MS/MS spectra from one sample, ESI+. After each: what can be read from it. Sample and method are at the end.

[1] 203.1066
203.1067=1.000(precursor) 188.0832=0.157(C12H12O2+•) 185.0962=0.259(C13H13O+ (H2O lost)) 175.1118=0.136(C12H15O+ (CO lost)) 157.1013=0.355(C12H13+ (CH2O2 lost)) 142.0778=0.345(C11H10+•) 129.0701=0.136(C10H9+ (C3H6O2 lost)) 121.0652=0.153(C8H9O+ (C5H6O lost)) 119.0858=0.190(C9H11+ (C4H4O2 lost)) 109.0288=0.520(C6H5O2+ (C7H10 lost)) 105.0703=0.248(C8H9+ (C5H6O2 lost)) 93.0705=0.151(C7H9+) 91.0548=0.142(C7H7+) 53.0395=0.131(C4H5+)
Assignment: Composition C13H15O2+; not identified further. Estimated probability 1.00. CE 27.5.

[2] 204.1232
204.1222=0.150(precursor) 162.0308=0.061 145.0498=0.076(C6H9O4+ (C3H9N lost)) 144.1020=0.023 144.0204=0.020 121.0167=0.022 120.0202=0.038 119.0193=0.030 102.0096=0.021 97.0289=0.024 85.0291=1.000(C4H5O2+) 73.0291=0.020 60.0817=0.113(C3H10N+) 57.0344=0.025
Assignment: Composition C9H18NO4+; not identified further. Likely class: Carboxylic acids and derivatives. Estimated probability 1.00. CE 27.5.

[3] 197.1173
197.1173=0.542(precursor) 179.1067=1.000(C11H15O2+ (H2O lost)) 161.0962=0.368(C11H13O+ (2 H2O lost)) 137.0961=0.153(C9H13O+ (C2H4O2 lost)) 137.0597=0.555(C8H9O2+ (C3H8O lost)) 135.1170=0.470(C10H15+ (CH2O3 lost)) 133.1013=0.696(C10H13+ (CH2O2 + H2O lost)) 127.0390=0.146 125.0599=0.439 107.0859=0.630(C8H11+ (C3H6O3 lost)) 105.0702=0.323(C8H9+ (C3H8O3 lost)) 93.0704=0.263(C7H9+) 91.0548=0.186(C7H7+) 81.0706=0.196(C6H9+)
Assignment: Formula C11H16O3, ion [M+H]+. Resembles Loliolide (C12(C)CC(O)CC(C)(C)C1=CC(=O)O2) but not peak for peak; possibly an isomer. Class: Organoheterocyclic compounds > Benzofurans. CE 27.5.

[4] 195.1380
195.1382=0.121(precursor) 177.1275=0.205(C12H17O+ (H2O lost)) 159.1170=0.075(C12H15+ (2 H2O lost)) 149.1326=0.064(C11H17+ (CH2O2 lost)) 135.1169=1.000(C10H15+ (C2H4O2 lost)) 133.1013=0.135(C10H13+ (C2H6O2 lost)) 121.1014=0.103(C9H13+ (C3H6O2 lost)) 107.0859=0.436(C8H11+ (C4H8O2 lost)) 95.0861=0.146(C7H11+) 93.0704=0.316(C7H9+) 91.0548=0.063(C7H7+) 81.0706=0.071(C6H9+) 79.0549=0.067(C6H7+) 55.0551=0.061(C4H7+)
Assignment: Composition C12H19O2+; not identified further. Estimated probability 1.00. CE 27.5.

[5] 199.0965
163.0754=0.570(C10H11O2+ (2 H2O lost)) 153.0911=0.262(C9H13O2+ (CH2O2 lost)) 135.0806=1.000(C9H11O+ (CH2O2 + H2O lost)) 125.0599=0.131(C7H9O2+ (C3H6O2 lost)) 117.0703=0.166(C9H9+ (CH6O4 lost)) 111.0445=0.151(C6H7O2+ (C4H8O2 lost)) 109.1016=0.296(C8H13+ (C2H2O4 lost)) 107.0860=0.968(C8H11+ (C2H4O4 lost)) 105.0704=0.171(C8H9+ (C2H6O4 lost)) 97.0654=0.187(C6H9O+) 91.0549=0.260(C7H7+) 79.0549=0.271(C6H7+) 69.0707=0.137(C5H9+) 67.0551=0.147(C5H7+)
Assignment: Likely formula C10H14O4 ([M+H]+, ion C10H15O4+). Estimated probability 0.87. CE 27.5.

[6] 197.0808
197.0770=0.154 173.9849=0.126 155.9742=0.071 150.9689=0.203 147.0441=0.366(C9H7O2+ (CH6O2 lost)) 137.0598=1.000(C8H9O2+ (C2H4O2 lost)) 133.0284=0.120(C8H5O2+ (C2H8O2 lost)) 132.9584=0.117 122.0363=0.094 119.0495=0.344(C8H7O+ (C2H6O3 lost)) 97.0766=0.094 95.0609=0.156 91.0548=0.204(C7H7+) 70.9586=0.072
Assignment: Composition C10H13O4+; not identified further. Estimated probability 1.00. CE 27.5.

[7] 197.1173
197.1172=0.463(precursor) 179.1067=0.357(C11H15O2+ (H2O lost)) 167.1068=0.255 161.0962=0.160(C11H13O+ (2 H2O lost)) 151.1118=0.166(C10H15O+ (CH2O2 lost)) 149.0963=0.100 133.1013=0.548(C10H13+ (CH2O2 + H2O lost)) 121.1014=0.168 119.0858=0.147(C9H11+ (C2H6O3 lost)) 107.0859=1.000(C8H11+ (C3H6O3 lost)) 105.0703=0.291(C8H9+ (C3H8O3 lost)) 93.0704=0.196(C7H9+) 91.0548=0.151(C7H7+) 79.0549=0.072(C6H7+)
Assignment: [M+H]+ of C11H16O3. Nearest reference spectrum Loliolide, CC1(C)CC(O)CC2(C)OC(=O)C=C12; the fit is partial, so an isomer is as likely. Compound class: Organoheterocyclic compounds / Benzofurans. CE 27.5.

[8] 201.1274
201.1274=1.000(precursor) 186.1041=0.047(C13H14O+•) 183.1171=0.071(C14H15+ (H2O lost)) 173.1327=0.053(C13H17+ (CO lost)) 159.1170=0.161(C12H15+ (C2H2O lost)) 159.0806=0.085(C11H11O+ (C3H6 lost)) 158.0728=0.068(C11H10O+•) 157.1013=0.065(C12H13+ (C2H4O lost)) 155.0853=0.049(C12H11+ (C2H6O lost)) 145.1012=0.159(C11H13+ (C3H4O lost)) 131.0857=0.242(C10H11+ (C4H6O lost)) 117.0702=0.065(C9H9+ (C5H8O lost)) 105.0703=0.062(C8H9+ (C6H8O lost)) 91.0548=0.056(C7H7+)
Assignment: Composition C14H17O+; not identified further. Estimated probability 1.00. CE 27.5.
Candidates for C14H18O2 [M+H-H2O]+, with the chance of each: CC1(C)C=C2CCc3cocc3C(O)C2C1 0.11; CC1=C2CC(C)(C)C=C2C(=O)C(O)C12CC2 0.08; C=C1CCCC2(C)C1Cc1ccoc1C2O 0.05; C=C1CCCC2(C)C1Cc1occc1C2O 0.05; other 0.71

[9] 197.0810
173.9851=0.076 165.0548=0.344(C9H9O3+ (CH4O lost)) 150.9689=0.114 137.0598=0.739(C8H9O2+ (C2H4O2 lost)) 133.0286=1.000(C8H5O2+ (C2H8O2 lost)) 132.9584=0.064 122.0366=0.121(C7H6O2+•) 119.0495=0.125(C8H7O+ (C2H6O3 lost)) 109.0652=0.301(C7H9O+ (C3H4O3 lost)) 105.0340=0.279(C7H5O+ (C3H8O3 lost)) 94.0419=0.071 91.0549=0.449(C7H7+) 81.0706=0.081(C6H9+) 79.0550=0.121(C6H7+)
Assignment: Likely formula C10H12O4 ([M+H]+, ion C10H13O4+). Estimated probability 0.84. CE 27.5.
Candidates for C10H12O4 [M+H]+, with the chance of each: 4-[(E)-2-hydroxyethenyl]-2,6-dimethoxyphenol, COc1cc(C=CO)cc(OC)c1O 0.35; other 0.65

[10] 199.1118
199.1118=1.000(precursor) 184.0884=0.277(C13H12O+•) 181.1013=0.110(C14H13+ (H2O lost)) 171.1169=0.385(C13H15+ (CO lost)) 171.0808=0.120(C12H11O+ (C2H4 lost)) 166.0779=0.108(C13H10+•) 157.1012=0.353(C12H13+ (C2H2O lost)) 157.0651=0.182(C11H9O+ (C3H6 lost)) 156.0935=0.456(C12H12+•) 143.0857=0.362(C11H11+ (C3H4O lost)) 142.0778=0.380(C11H10+•) 141.0699=0.247(C11H9+ (C3H6O lost)) 129.0701=0.244(C10H9+ (C4H6O lost)) 128.0621=0.231(C10H8+•)
Assignment: Composition C14H15O+; not identified further. Estimated probability 1.00. CE 27.5.

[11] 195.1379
195.1384=0.143(precursor) 177.1275=0.129(C12H17O+ (H2O lost)) 159.1169=0.139(C12H15+ (2 H2O lost)) 149.1326=0.174(C11H17+ (CH2O2 lost)) 135.1169=0.388(C10H15+ (C2H4O2 lost)) 133.1013=0.128(C10H13+ (C2H6O2 lost)) 107.0859=0.238(C8H11+ (C4H8O2 lost)) 95.0861=0.421(C7H11+) 93.0704=0.575(C7H9+) 91.0548=0.210(C7H7+) 81.0706=1.000(C6H9+) 79.0549=0.358(C6H7+) 69.0707=0.127(C5H9+) 67.0551=0.537(C5H7+)
Assignment: Composition C12H19O2+; not identified further. Estimated probability 1.00. CE 27.5.

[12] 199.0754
199.0754=1.000(precursor) 185.0551=0.026 184.0519=0.624(C12H8O2+•) 171.0802=0.029(C12H11O+ (CO lost)) 157.1011=0.025 156.0569=0.253(C11H8O+•) 143.0858=0.024 141.0699=0.058(C11H9+ (C2H2O2 lost)) 128.0622=0.222(C10H8+•) 116.9722=0.015 115.0545=0.061(C9H7+ (C4H4O2 lost)) 92.0581=0.014 91.0548=0.024 74.0972=0.015
Assignment: Composition C13H11O2+; not identified further. Estimated probability 1.00. CE 27.5.

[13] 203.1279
167.1071=0.529(C10H15O2+ (2 H2O lost)) 139.1118=0.533(C9H15O+ (CH2O2 + H2O lost)) 125.0964=0.790(C8H13O+ (C2H6O3 lost)) 121.1016=0.753(C9H13+ (CH6O4 lost)) 119.0859=0.503(C9H11+ (CH8O4 lost)) 113.0601=1.000(C6H9O2+ (C4H10O2 lost)) 107.0860=0.979(C8H11+ (C2H8O4 lost)) 105.0703=0.945(C8H9+ (C2H10O4 lost)) 97.0652=0.559(C6H9O+) 93.0704=0.606(C7H9+) 79.0549=0.520(C6H7+) 69.0707=0.469(C5H9+) 69.0343=0.388(C4H5O+) 55.0551=0.385(C4H7+)
Assignment: Composition C10H19O4+; not identified further. Estimated probability 1.00. CE 27.5.

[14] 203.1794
203.1795=1.000(precursor) 161.1324=0.126(C12H17+ (C3H6 lost)) 147.1168=0.918(C11H15+ (C4H8 lost)) 133.1013=0.349(C10H13+ (C5H10 lost)) 121.1015=0.099(C9H13+ (C6H10 lost)) 119.0858=0.332(C9H11+ (C6H12 lost)) 109.1015=0.192(C8H13+ (C7H10 lost)) 107.0859=0.127(C8H11+ (C7H12 lost)) 105.0703=0.488(C8H9+ (C7H14 lost)) 95.0861=0.352(C7H11+) 93.0705=0.089(C7H9+) 91.0548=0.113(C7H7+) 81.0705=0.140(C6H9+) 67.0550=0.092(C5H7+)
Assignment: Composition C15H23+; not identified further. Estimated probability 1.00. CE 27.5.

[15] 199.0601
185.0446=0.061(C8H9O5+ (CH2 lost)) 167.0340=1.000(C8H7O4+ (CH4O lost)) 157.1012=0.048 153.0183=0.069(C7H5O4+ (C2H6O lost)) 152.0104=0.062 140.0468=0.589(C7H8O3+•) 139.0390=0.161(C7H7O3+ (C2H4O2 lost)) 135.0078=0.103 125.0236=0.134(C6H5O3+ (C3H6O2 lost)) 123.0443=0.186(C7H7O2+ (C2H4O3 lost)) 111.0444=0.048(C6H7O2+ (C3H4O3 lost)) 107.0132=0.385 95.0497=0.096(C6H7O+) 67.0550=0.049(C5H7+)
Assignment: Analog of Methylgallate (COC(=O)c1cc(O)c(O)c(O)c1); mass difference +14.0157, +CH2. (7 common, 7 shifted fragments) That gives C9H10O5 ([M+H]+). Reads as one more CH2 (methylated form or homolog). Treat the relationship as a lead only. CE 27.5.

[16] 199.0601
181.0497=0.044(C9H9O4+ (H2O lost)) 155.0702=0.124(C8H11O3+ (CO2 lost)) 141.0501=0.021 140.0468=1.000(C7H8O3+•) 125.0235=0.163(C6H5O3+ (C3H6O2 lost)) 123.0443=0.125(C7H7O2+ (C2H4O3 lost)) 121.0286=0.024(C7H5O2+ (C2H6O3 lost)) 105.0452=0.026 97.0291=0.021(C5H5O2+) 95.0497=0.265(C6H7O+) 67.0551=0.028(C5H7+) 65.0394=0.035(C5H5+) 53.0395=0.053(C4H5+)
Assignment: [M+H]+ of Syringic acid (C9H10O5); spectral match. COc1cc(C(=O)O)cc(OC)c1O. Belongs to Benzenoids / Benzene and substituted derivatives. CE 27.5.

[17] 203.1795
203.1796=1.000(precursor) 161.1328=0.172(C12H17+ (C3H6 lost)) 147.1169=0.565(C11H15+ (C4H8 lost)) 133.1014=0.283(C10H13+ (C5H10 lost)) 121.1015=0.174(C9H13+ (C6H10 lost)) 119.0858=0.398(C9H11+ (C6H12 lost)) 109.1016=0.456(C8H13+ (C7H10 lost)) 107.0860=0.377(C8H11+ (C7H12 lost)) 105.0704=0.436(C8H9+ (C7H14 lost)) 95.0861=0.633(C7H11+) 93.0705=0.202(C7H9+) 91.0549=0.126(C7H7+) 81.0706=0.441(C6H9+) 67.0551=0.191(C5H7+)
Assignment: Composition C15H23+; not identified further. Estimated probability 1.00. CE 27.5.

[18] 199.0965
163.0754=0.570(C10H11O2+ (2 H2O lost)) 153.0911=0.262(C9H13O2+ (CH2O2 lost)) 135.0806=1.000(C9H11O+ (CH2O2 + H2O lost)) 125.0599=0.131(C7H9O2+ (C3H6O2 lost)) 117.0703=0.166(C9H9+ (CH6O4 lost)) 111.0445=0.151(C6H7O2+ (C4H8O2 lost)) 109.1016=0.296(C8H13+ (C2H2O4 lost)) 107.0860=0.968(C8H11+ (C2H4O4 lost)) 105.0704=0.171(C8H9+ (C2H6O4 lost)) 97.0654=0.187(C6H9O+) 91.0549=0.260(C7H7+) 79.0549=0.271(C6H7+) 69.0707=0.137(C5H9+) 67.0551=0.147(C5H7+)
Assignment: Likely formula C10H14O4 ([M+H]+, ion C10H15O4+). Estimated probability 0.87. CE 27.5.

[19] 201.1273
201.1273=0.696(precursor) 186.1039=0.354(C13H14O+•) 173.1325=1.000(C13H17+ (CO lost)) 173.0966=0.130(C12H13O+ (C2H4 lost)) 159.1169=0.352(C12H15+ (C2H2O lost)) 158.1090=0.360(C12H14+•) 145.1012=0.690(C11H13+ (C3H4O lost)) 143.0856=0.331(C11H11+ (C3H6O lost)) 133.1012=0.380(C10H13+ (C4H4O lost)) 131.0856=0.472(C10H11+ (C4H6O lost)) 119.0857=0.245(C9H11+ (C5H6O lost)) 117.0701=0.144(C9H9+ (C5H8O lost)) 105.0702=0.241(C8H9+ (C6H8O lost)) 91.0547=0.147(C7H7+)
Assignment: Composition C14H17O+; not identified further. Estimated probability 1.00. CE 27.5.

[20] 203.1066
203.1067=1.000(precursor) 188.0833=0.155(C12H12O2+•) 185.0962=0.225(C13H13O+ (H2O lost)) 175.1118=0.137(C12H15O+ (CO lost)) 157.1012=0.333(C12H13+ (CH2O2 lost)) 142.0778=0.351(C11H10+•) 129.0700=0.133(C10H9+ (C3H6O2 lost)) 121.0651=0.147(C8H9O+ (C5H6O lost)) 119.0857=0.165(C9H11+ (C4H4O2 lost)) 109.0288=0.513(C6H5O2+ (C7H10 lost)) 105.0703=0.188(C8H9+ (C5H6O2 lost)) 93.0704=0.167(C7H9+) 91.0548=0.122(C7H7+) 53.0395=0.139(C4H5+)
Assignment: Composition C13H15O2+; not identified further. Estimated probability 1.00. CE 27.5.

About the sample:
Study organism: Schisandra chinensis
Instrument: Q Exactive
Study: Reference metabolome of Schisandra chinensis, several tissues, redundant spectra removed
